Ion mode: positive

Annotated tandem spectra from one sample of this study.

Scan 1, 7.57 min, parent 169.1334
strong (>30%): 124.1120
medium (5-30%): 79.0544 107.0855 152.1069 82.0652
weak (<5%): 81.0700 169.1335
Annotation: The ion is C9H17N2O+. Confidence 1.00.
Peak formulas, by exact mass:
79.0544 C6H7+ loss of C3H10N2O
81.0700 C6H9+ loss of C3H8N2O
82.0652 C5H8N+ loss of C4H9NO
107.0855 C8H11+ loss of CH6N2O
124.1120 C8H14N+ loss of CH3NO
152.1069 C9H14NO+ loss of NH3
169.1335 C9H17N2O+ (precursor)

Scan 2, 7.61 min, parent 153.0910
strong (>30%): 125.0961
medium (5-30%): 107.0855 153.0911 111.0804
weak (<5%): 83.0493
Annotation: The ion is C9H13O2+. Confidence 1.00.
Peak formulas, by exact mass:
83.0493 C5H7O+ loss of C4H6O
107.0855 C8H11+ loss of CH2O2
111.0804 C7H11O+ loss of C2H2O
125.0961 C8H13O+ loss of CO
153.0911 C9H13O2+ (precursor)

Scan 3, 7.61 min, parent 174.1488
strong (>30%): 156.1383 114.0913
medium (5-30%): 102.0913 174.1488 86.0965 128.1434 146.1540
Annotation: Ion C9H20NO2+, likely [M+H]+ of C9H19NO2; structure open. Confidence 0.79.
Peak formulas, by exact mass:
86.0965 C5H12N+ loss of C4H8O2
102.0913 C5H12NO+ loss of C4H8O
114.0913 C6H12NO+ loss of C3H8O
128.1434 C8H18N+ loss of CH2O2
146.1540 C8H20NO+ loss of CO
156.1383 C9H18NO+ loss of H2O
174.1488 C9H20NO2+ (precursor)

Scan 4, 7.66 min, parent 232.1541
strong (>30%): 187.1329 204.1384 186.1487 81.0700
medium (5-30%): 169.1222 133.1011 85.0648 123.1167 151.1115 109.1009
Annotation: The ion is C11H22NO4+. Confidence 0.99.
Peak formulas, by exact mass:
81.0700 C6H9+
85.0648 C5H9O+
109.1009 C8H13+
123.1167 C9H15+
133.1011 C10H13+ loss of CH9NO4
151.1115 C10H15O+ loss of CH7NO3
169.1222 C10H17O2+ loss of CH5NO2
186.1487 C10H20NO2+ loss of CH2O2
187.1329 C10H19O3+ loss of CH3NO

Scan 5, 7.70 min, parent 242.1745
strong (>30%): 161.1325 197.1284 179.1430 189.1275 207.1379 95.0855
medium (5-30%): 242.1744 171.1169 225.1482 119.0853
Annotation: The ion is C13H24NO3+. Confidence 0.99.
Peak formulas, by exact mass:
95.0855 C7H11+
119.0853 C9H11+
161.1325 C12H17+ loss of CH7NO3
171.1169 C13H15+ loss of H9NO3
179.1430 C12H19O+ loss of CH5NO2
189.1275 C13H17O+ loss of 2 H2O + NH3
207.1379 C13H19O2+ loss of H2O + NH3
225.1482 C13H21O3+ loss of NH3
242.1744 C13H24NO3+ (precursor)

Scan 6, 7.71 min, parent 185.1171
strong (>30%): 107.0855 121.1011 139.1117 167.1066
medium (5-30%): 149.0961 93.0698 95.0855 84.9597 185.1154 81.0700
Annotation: The ion is C10H17O3+. Confidence 1.00.
Peak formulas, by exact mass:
81.0700 C6H9+
93.0698 C7H9+ loss of C3H8O3
95.0855 C7H11+ loss of C3H6O3
107.0855 C8H11+ loss of C2H6O3
121.1011 C9H13+ loss of CH2O2 + H2O
139.1117 C9H15O+ loss of CH2O2
149.0961 C10H13O+ loss of 2 H2O
167.1066 C10H15O2+ loss of H2O
185.1154 C10H17O3+ (precursor)

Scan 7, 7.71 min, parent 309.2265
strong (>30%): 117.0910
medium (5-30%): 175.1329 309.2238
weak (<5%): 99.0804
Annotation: The ion is C15H33O6+. Class: Organooxygen compounds. Confidence 1.00.
Peak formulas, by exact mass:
99.0804 C6H11O+
117.0910 C6H13O2+
175.1329 C9H19O3+
309.2238 C15H33O6+ (precursor)

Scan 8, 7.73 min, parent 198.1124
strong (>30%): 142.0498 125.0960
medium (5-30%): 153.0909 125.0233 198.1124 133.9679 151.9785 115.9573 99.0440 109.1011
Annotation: The ion is C10H16NO3+. Confidence 0.99.
Peak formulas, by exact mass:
99.0440 C5H7O2+ loss of C5H9NO
109.1011 C8H13+ loss of C2H3NO3
125.0233 C6H5O3+ loss of C4H11N
125.0960 C8H13O+ loss of C2H3NO2
142.0498 C6H8NO3+ loss of C4H8
153.0909 C9H13O2+ loss of CH3NO
198.1124 C10H16NO3+ (precursor)

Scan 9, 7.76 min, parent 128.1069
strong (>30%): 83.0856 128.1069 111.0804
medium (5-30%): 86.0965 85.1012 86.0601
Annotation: The ion is C7H14NO+. Confidence 1.00.
Peak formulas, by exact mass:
83.0856 C6H11+ loss of CH3NO
85.1012 C6H13+ loss of HNCO
86.0601 C4H8NO+ loss of C3H6
86.0965 C5H12N+ loss of C2H2O
111.0804 C7H11O+ loss of NH3
128.1069 C7H14NO+ (precursor)

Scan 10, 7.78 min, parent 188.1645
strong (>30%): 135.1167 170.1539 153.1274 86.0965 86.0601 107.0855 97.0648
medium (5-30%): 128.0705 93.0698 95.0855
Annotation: The ion is C10H22NO2+. Confidence 1.00.
Peak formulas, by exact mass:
86.0601 C4H8NO+
86.0965 C5H12N+
93.0698 C7H9+ loss of C3H13NO2
95.0855 C7H11+ loss of C3H11NO2
97.0648 C6H9O+ loss of C4H13NO
107.0855 C8H11+ loss of C2H11NO2
135.1167 C10H15+ loss of 2 H2O + NH3
153.1274 C10H17O+ loss of H2O + NH3
170.1539 C10H20NO+ loss of H2O

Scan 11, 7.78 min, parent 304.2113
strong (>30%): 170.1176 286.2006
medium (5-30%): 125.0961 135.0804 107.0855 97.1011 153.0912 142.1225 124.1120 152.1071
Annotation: Ion C15H30NO5+, likely [M+H]+ of C15H29NO5; structure open. Class: Fatty Acyls. Confidence 0.80.
Possible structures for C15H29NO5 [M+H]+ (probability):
CCOCCOCCOC(=O)CCCCCCCC(N)=O (in silico), p=0.13
something else, p=0.87
Peak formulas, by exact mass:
97.1011 C7H13+
107.0855 C8H11+
124.1120 C8H14N+
125.0961 C8H13O+
135.0804 C9H11O+
142.1225 C8H16NO+
152.1071 C9H14NO+
153.0912 C9H13O2+
170.1176 C9H16NO2+
286.2006 C15H28NO4+ loss of H2O

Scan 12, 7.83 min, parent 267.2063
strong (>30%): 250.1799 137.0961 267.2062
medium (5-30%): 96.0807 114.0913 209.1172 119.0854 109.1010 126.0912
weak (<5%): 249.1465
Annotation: The ion is C15H27N2O2+. Confidence 0.99.
Peak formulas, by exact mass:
96.0807 C6H10N+
109.1010 C8H13+
114.0913 C6H12NO+
119.0854 C9H11+
126.0912 C7H12NO+
137.0961 C9H13O+
250.1799 C15H24NO2+ loss of NH3
267.2062 C15H27N2O2+ (precursor)

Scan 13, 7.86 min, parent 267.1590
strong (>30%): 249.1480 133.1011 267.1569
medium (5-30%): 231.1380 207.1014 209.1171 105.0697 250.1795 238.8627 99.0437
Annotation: Ion C15H23O4+, likely [M+H]+ of C15H22O4; structure open. Confidence 0.72.
Peak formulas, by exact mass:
99.0437 C5H7O2+
105.0697 C8H9+
133.1011 C10H13+
207.1014 C12H15O3+ loss of C3H8O
209.1171 C12H17O3+ loss of C3H6O
231.1380 C15H19O2+ loss of 2 H2O
249.1480 C15H21O3+ loss of H2O
267.1569 C15H23O4+ (precursor)

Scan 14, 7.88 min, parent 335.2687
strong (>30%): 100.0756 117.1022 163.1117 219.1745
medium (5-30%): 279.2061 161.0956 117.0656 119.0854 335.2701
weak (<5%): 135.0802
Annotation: Tentative composition C20H35N2O2+. Confidence 0.80.
Peak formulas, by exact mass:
100.0756 C5H10NO+
117.0656 C4H9N2O2+
117.1022 C5H13N2O+
119.0854 C9H11+
135.0802 C9H11O+
161.0956 C11H13O+
163.1117 C11H15O+
219.1745 C15H23O+
279.2061 C16H27N2O2+ loss of C4H8
335.2701 C20H35N2O2+ (precursor)

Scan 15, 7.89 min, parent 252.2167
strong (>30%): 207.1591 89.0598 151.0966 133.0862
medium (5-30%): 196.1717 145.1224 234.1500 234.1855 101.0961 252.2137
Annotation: Ion C12H30NO4+, likely [M+NH4]+ of C12H26O4; structure open. Class: Organooxygen compounds. Confidence 0.94.
Peak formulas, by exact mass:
89.0598 C4H9O2+
101.0961 C6H13O+
133.0862 C6H13O3+
151.0966 C6H15O4+
207.1591 C10H23O4+ loss of C2H7N

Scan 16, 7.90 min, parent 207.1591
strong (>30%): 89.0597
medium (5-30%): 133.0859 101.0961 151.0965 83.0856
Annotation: The ion is C10H23O4+. Class: Organooxygen compounds. Confidence 1.00.
Peak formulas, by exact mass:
83.0856 C6H11+
89.0597 C4H9O2+
101.0961 C6H13O+
133.0859 C6H13O3+ loss of C4H10O
151.0965 C6H15O4+ loss of C4H8

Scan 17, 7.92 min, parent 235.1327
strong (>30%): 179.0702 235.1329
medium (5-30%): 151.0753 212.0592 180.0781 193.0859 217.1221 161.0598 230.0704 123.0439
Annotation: The ion is C14H19O3+. Confidence 1.00.
Peak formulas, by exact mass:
123.0439 C7H7O2+
151.0753 C9H11O2+ loss of C5H8O
161.0598 C10H9O2+ loss of C4H10O
179.0702 C10H11O3+ loss of C4H8
180.0781 C10H12O3+•
193.0859 C11H13O3+ loss of C3H6
217.1221 C14H17O2+ loss of H2O
235.1329 C14H19O3+ (precursor)

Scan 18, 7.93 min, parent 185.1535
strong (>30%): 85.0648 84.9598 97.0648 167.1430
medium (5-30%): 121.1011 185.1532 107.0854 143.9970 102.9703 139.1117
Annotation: Ion C11H21O2+, likely [M+H]+ of C11H20O2; structure open. Confidence 0.93.
Peak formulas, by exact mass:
85.0648 C5H9O+
97.0648 C6H9O+ loss of C5H12O
107.0854 C8H11+ loss of C3H10O2
121.1011 C9H13+ loss of C2H8O2
139.1117 C9H15O+ loss of C2H6O
167.1430 C11H19O+ loss of H2O
185.1532 C11H21O2+ (precursor)

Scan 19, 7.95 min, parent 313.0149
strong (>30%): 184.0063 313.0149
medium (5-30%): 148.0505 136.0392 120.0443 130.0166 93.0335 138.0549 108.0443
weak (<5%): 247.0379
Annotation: Ion C11H10ClN4O3S+, likely [M+H]+ of C11H9ClN4O3S; structure open. Class: Benzene and substituted derivatives. Confidence 1.00.
Possible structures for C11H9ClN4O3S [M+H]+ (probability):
N-[4-[(6-chloropyridazin-3-yl)sulfamoyl]phenyl]formamide, O=CNc1ccc(S(=O)(=O)Nc2ccc(Cl)nn2)cc1 (in silico), p=0.23
something else, p=0.77
Peak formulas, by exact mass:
93.0335 C6H5O+
108.0443 C6H6NO+
120.0443 C7H6NO+
130.0166 C4H5ClN3+
136.0392 C7H6NO2+
138.0549 C7H8NO2+
148.0505 C7H6N3O+
184.0063 C7H6NO3S+
247.0379 C11H8ClN4O+ loss of H2O2S
313.0149 C11H10ClN4O3S+ (precursor)

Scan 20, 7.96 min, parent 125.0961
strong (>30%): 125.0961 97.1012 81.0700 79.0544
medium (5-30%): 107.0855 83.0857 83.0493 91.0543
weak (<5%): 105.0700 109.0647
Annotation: The ion is C8H13O+. Confidence 1.00.
Peak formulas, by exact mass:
79.0544 C6H7+ loss of C2H6O
81.0700 C6H9+ loss of C2H4O
83.0493 C5H7O+ loss of C3H6
83.0857 C6H11+ loss of C2H2O
91.0543 C7H7+ loss of CH6O
97.1012 C7H13+ loss of CO
107.0855 C8H11+ loss of H2O
109.0647 C7H9O+ loss of CH4
125.0961 C8H13O+ (precursor)

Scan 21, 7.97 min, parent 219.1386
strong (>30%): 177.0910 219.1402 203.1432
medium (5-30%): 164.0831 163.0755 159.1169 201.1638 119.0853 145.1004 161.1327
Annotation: The ion is C14H19O2+. Confidence 0.99.
Possible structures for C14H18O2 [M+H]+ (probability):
2,2,7,7-tetramethyl-3,6-dihydrofuro[3,2-g][1]benzofuran, CC1(C)Cc2ccc3c(c2O1)OC(C)(C)C3, p=0.12
3,8-dimethyl-2,3,4,7,8,9-hexahydropyrano[2,3-g]chromene, CC1COc2cc3c(cc2C1)OCC(C)C3, p=0.05
2,2-dimethyl-7-(2-methylprop-2-enoxy)-3H-1-benzofuran, C=C(C)COc1cccc2c1OC(C)(C)C2, p=0.04
something else, p=0.79
Peak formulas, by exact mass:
119.0853 C9H11+
145.1004 C11H13+ loss of C3H6O2
159.1169 C12H15+ loss of C2H4O2
161.1327 C12H17+ loss of C2H2O2
163.0755 C10H11O2+ loss of C4H8
164.0831 C10H12O2+•
177.0910 C11H13O2+ loss of C3H6
219.1402 C14H19O2+ (precursor)

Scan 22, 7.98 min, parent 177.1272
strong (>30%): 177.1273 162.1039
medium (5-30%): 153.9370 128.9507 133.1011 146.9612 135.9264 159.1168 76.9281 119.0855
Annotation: The ion is C12H17O+. Confidence 0.97.
Possible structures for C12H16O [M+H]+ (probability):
4,7a-dimethyl-1-methylidene-2,3,6,7-tetrahydroinden-5-one, C=C1CCC2=C(C)C(=O)CCC12C, p=0.08
1,4a-dimethyl-5,6,7,8-tetrahydronaphthalen-2-one, CC1=C2CCCCC2(C)C=CC1=O, p=0.06
1-ethylidene-7a-methyl-2,3,6,7-tetrahydroinden-5-one, CC=C1CCC2=CC(=O)CCC12C, p=0.03
something else, p=0.83
Peak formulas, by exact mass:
119.0855 C9H11+ loss of C3H6O
133.1011 C10H13+ loss of C2H4O
159.1168 C12H15+ loss of H2O
162.1039 C11H14O+•
177.1273 C12H17O+ (precursor)

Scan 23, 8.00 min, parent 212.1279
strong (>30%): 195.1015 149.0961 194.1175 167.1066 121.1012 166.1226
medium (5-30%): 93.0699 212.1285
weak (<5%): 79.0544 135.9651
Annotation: The ion is C11H18NO3+. Confidence 0.99.
Peak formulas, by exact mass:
79.0544 C6H7+
93.0699 C7H9+
121.1012 C9H13+ loss of C2H5NO3
149.0961 C10H13O+ loss of CH5NO2
166.1226 C10H16NO+ loss of CH2O2
167.1066 C10H15O2+ loss of CH3NO
194.1175 C11H16NO2+ loss of H2O
195.1015 C11H15O3+ loss of NH3
212.1285 C11H18NO3+ (precursor)

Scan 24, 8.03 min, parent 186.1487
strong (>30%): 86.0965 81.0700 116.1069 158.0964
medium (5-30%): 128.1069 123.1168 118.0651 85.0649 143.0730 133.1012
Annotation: The ion is C10H20NO2+. May be an in-source fragment. Confidence 1.00.
Peak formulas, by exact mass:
81.0700 C6H9+
85.0649 C5H9O+
86.0965 C5H12N+
116.1069 C6H14NO+ loss of C4H6O
123.1168 C9H15+ loss of CH5NO2
128.1069 C7H14NO+ loss of C3H6O
133.1012 C10H13+ loss of 2 H2O + NH3

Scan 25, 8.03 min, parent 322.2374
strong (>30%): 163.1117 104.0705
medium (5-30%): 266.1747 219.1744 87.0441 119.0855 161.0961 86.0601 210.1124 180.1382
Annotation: Ion C19H32NO3+, likely [M+H]+ of C19H31NO3; structure open. Confidence 0.99.
Peak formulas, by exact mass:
86.0601 C4H8NO+
87.0441 C4H7O2+
104.0705 C4H10NO2+
119.0855 C9H11+
161.0961 C11H13O+
163.1117 C11H15O+
180.1382 C11H18NO+
210.1124 C11H16NO3+
219.1744 C15H23O+
266.1747 C15H24NO3+ loss of C4H8

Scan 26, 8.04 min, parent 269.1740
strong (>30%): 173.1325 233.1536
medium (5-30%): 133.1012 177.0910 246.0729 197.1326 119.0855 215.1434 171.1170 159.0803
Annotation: Ion C15H25O4+, likely [M+H]+ of C15H24O4; structure open. Confidence 0.94.
Peak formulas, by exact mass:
119.0855 C9H11+
133.1012 C10H13+
171.1170 C13H15+ loss of C2H10O4
173.1325 C13H17+ loss of C2H8O4
197.1326 C15H17+ loss of H8O4
215.1434 C15H19O+ loss of 3 H2O
233.1536 C15H21O2+ loss of 2 H2O

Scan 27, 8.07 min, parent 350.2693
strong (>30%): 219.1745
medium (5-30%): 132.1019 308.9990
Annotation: Ion C21H36NO3+, likely [M+H]+ of C21H35NO3; structure open. Class: Benzene and substituted derivatives. Confidence 0.99.
Peak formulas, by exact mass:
132.1019 C6H14NO2+
219.1745 C15H23O+

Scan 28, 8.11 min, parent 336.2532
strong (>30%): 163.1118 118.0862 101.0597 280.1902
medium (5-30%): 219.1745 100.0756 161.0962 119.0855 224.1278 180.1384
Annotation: The ion is C20H34NO3+. Confidence 1.00.
Peak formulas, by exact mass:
100.0756 C5H10NO+
101.0597 C5H9O2+
118.0862 C5H12NO2+
119.0855 C9H11+
161.0962 C11H13O+
163.1118 C11H15O+
180.1384 C11H18NO+
219.1745 C15H23O+
224.1278 C12H18NO3+
280.1902 C16H26NO3+ loss of C4H8

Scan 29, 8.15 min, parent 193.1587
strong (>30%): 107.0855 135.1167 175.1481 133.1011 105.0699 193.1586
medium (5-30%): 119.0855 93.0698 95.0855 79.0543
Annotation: The ion is C13H21O+. Confidence 1.00.
Peak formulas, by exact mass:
79.0543 C6H7+
93.0698 C7H9+
95.0855 C7H11+ loss of C6H10O
105.0699 C8H9+ loss of C5H12O
107.0855 C8H11+ loss of C5H10O
119.0855 C9H11+ loss of C4H10O
133.1011 C10H13+ loss of C3H8O
135.1167 C10H15+ loss of C3H6O
175.1481 C13H19+ loss of H2O
193.1586 C13H21O+ (precursor)

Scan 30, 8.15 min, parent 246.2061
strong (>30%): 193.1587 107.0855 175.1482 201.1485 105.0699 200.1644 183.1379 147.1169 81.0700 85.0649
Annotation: The ion is C13H28NO3+. Confidence 1.00.
Peak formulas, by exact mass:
81.0700 C6H9+
85.0649 C5H9O+
105.0699 C8H9+
107.0855 C8H11+
147.1169 C11H15+ loss of C2H13NO3
175.1482 C13H19+ loss of H9NO3
183.1379 C11H19O2+ loss of C2H9NO
193.1587 C13H21O+ loss of 2 H2O + NH3
200.1644 C11H22NO2+ loss of C2H6O
201.1485 C11H21O3+ loss of C2H7N

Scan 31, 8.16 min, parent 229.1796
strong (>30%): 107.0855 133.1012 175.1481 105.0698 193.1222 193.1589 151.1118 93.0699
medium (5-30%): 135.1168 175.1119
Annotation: Ion C13H25O3+, likely [M+H]+ of C13H24O3; structure open. Confidence 0.95.
Peak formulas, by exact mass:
93.0699 C7H9+
105.0698 C8H9+
107.0855 C8H11+
133.1012 C10H13+ loss of C3H12O3
135.1168 C10H15+ loss of C3H10O3
151.1118 C10H15O+ loss of C3H10O2
175.1481 C13H19+ loss of 3 H2O
193.1589 C13H21O+ loss of 2 H2O

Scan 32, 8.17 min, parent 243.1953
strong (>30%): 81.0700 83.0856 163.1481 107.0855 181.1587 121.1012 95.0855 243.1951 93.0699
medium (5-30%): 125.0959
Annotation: The ion is C14H27O3+. Confidence 0.99.
Peak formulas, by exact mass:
81.0700 C6H9+
83.0856 C6H11+
93.0699 C7H9+
95.0855 C7H11+
107.0855 C8H11+
121.1012 C9H13+
125.0959 C8H13O+
163.1481 C12H19+ loss of C2H8O3
181.1587 C12H21O+ loss of C2H6O2
243.1951 C14H27O3+ (precursor)

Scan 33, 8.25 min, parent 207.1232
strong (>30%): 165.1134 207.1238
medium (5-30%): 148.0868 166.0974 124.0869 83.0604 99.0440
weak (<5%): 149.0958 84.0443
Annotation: The ion is C10H15N4O+. Confidence 0.95.
Peak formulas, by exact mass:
83.0604 C4H7N2+
84.0443 C4H6NO+
124.0869 C6H10N3+ loss of C4H5NO
148.0868 C8H10N3+ loss of C2H5NO
165.1134 C8H13N4+ loss of C2H2O
166.0974 C8H12N3O+ loss of C2H3N
207.1238 C10H15N4O+ (precursor)

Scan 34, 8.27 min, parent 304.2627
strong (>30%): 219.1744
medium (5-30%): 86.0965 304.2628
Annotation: Ion C20H34NO+, likely [M+H]+ of C20H33NO; structure open. Confidence 0.98.
Possible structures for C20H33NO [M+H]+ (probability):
2,6-ditert-butyl-4-(piperidin-1-ylmethyl)phenol, CC(C)(C)c1cc(CN2CCCCC2)cc(C(C)(C)C)c1O, p=0.39
2,6-ditert-butyl-4-[(cyclopentylamino)methyl]phenol, CC(C)(C)c1cc(CNC2CCCC2)cc(C(C)(C)C)c1O, p=0.04
something else, p=0.57
Peak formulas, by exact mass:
86.0965 C5H12N+
219.1744 C15H23O+ loss of C5H11N
304.2628 C20H34NO+ (precursor)

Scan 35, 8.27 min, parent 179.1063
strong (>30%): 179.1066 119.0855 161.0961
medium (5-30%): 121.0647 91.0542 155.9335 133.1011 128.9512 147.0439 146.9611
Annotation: The ion is C11H15O2+. Confidence 1.00.
Peak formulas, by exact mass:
91.0542 C7H7+ loss of C4H8O2
119.0855 C9H11+ loss of C2H4O2
121.0647 C8H9O+ loss of C3H6O
133.1011 C10H13+ loss of CH2O2
161.0961 C11H13O+ loss of H2O
179.1066 C11H15O2+ (precursor)

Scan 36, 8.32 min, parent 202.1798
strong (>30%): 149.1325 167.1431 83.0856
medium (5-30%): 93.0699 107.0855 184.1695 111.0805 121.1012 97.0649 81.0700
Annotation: The ion is C11H24NO2+. Confidence 1.00.
Peak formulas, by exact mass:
81.0700 C6H9+
83.0856 C6H11+
93.0699 C7H9+
97.0649 C6H9O+
107.0855 C8H11+ loss of C3H13NO2
111.0805 C7H11O+ loss of C4H13NO
121.1012 C9H13+ loss of C2H11NO2
149.1325 C11H17+ loss of 2 H2O + NH3
167.1431 C11H19O+ loss of H2O + NH3
184.1695 C11H22NO+ loss of H2O

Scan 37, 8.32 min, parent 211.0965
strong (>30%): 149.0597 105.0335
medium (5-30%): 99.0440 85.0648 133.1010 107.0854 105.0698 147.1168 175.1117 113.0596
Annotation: The ion is C11H15O4+. Class: Benzene and substituted derivatives. Confidence 1.00.
Peak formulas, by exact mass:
85.0648 C5H9O+
99.0440 C5H7O2+
105.0335 C7H5O+
105.0698 C8H9+
107.0854 C8H11+
113.0596 C6H9O2+ loss of C5H6O2
133.1010 C10H13+ loss of CH2O4
149.0597 C9H9O2+ loss of C2H6O2

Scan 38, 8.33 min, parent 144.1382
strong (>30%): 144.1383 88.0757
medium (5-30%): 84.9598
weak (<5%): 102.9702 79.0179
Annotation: Ion C8H18NO+, likely [M+H]+ of C8H17NO; structure open. Class: Fatty Acyls. Confidence 0.96.
Possible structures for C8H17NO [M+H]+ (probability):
Octanamide, CCCCCCCC(N)=O, p=0.50
something else, p=0.50
Peak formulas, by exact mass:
88.0757 C4H10NO+ loss of C4H8
144.1383 C8H18NO+ (precursor)
